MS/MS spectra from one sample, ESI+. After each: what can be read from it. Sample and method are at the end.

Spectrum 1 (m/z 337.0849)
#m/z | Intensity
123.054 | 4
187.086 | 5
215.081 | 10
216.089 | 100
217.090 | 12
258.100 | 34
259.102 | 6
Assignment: Ion C15H17N2O5S+, likely [M+H]+ of C15H16N2O5S; structure open. Likely class: Benzene and substituted derivatives. Eluted at 3.9 min.
Peaks: 187.086: C11H11N2O+; 216.089: C12H12N2O2+•
Ranked candidates for C15H16N2O5S [M+H]+: CC(=O)Nc1ccc(NS(C)(=O)=O)c(Oc2ccc(O)cc2)c1: 0.30; other: 0.70

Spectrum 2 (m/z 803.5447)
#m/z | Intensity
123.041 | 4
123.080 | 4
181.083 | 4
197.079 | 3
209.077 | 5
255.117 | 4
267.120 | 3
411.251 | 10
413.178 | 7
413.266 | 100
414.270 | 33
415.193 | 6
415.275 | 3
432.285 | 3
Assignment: The ion is C48H76NaO8+. Likely class: Steroids and steroid derivatives. Eluted at 6.2 min.
Peaks: 411.251: C26H35O4+; 413.266: C26H37O4+

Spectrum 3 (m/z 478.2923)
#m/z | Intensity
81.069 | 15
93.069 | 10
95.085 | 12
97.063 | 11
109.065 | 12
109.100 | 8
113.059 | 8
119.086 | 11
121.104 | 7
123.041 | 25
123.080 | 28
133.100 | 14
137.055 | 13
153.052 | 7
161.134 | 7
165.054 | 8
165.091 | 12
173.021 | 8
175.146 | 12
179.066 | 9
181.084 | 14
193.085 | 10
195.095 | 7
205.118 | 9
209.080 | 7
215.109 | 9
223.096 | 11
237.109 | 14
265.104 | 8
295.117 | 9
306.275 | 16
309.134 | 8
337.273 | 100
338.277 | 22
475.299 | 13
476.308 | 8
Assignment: Fragments are those of a lysophosphatidylethanolamine. Mass fits LPE 18:2, C23H44NO7P, as [M+H]+. Eluted at 6.8 min.
Peaks: 81.069: C6H9+; 93.069: C7H9+; 95.085: C7H11+; 109.100: C8H13+; 113.059: C6H9O2+; 133.100: C10H13+; 165.054: C9H9O3+; 175.146: C13H19+; 193.085: C11H13O3+; 223.096: C12H15O4+

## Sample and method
Source given for the study: Homo sapiens
MS platform: maXis
Preparation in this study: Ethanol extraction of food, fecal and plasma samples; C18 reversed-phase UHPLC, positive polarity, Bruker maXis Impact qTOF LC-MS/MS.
Extract: ethanol
Method: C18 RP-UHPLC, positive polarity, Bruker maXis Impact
Dataset: CIAO C18-LC-MS/MS Positive Polarity
Tags: fecal, plasma, food
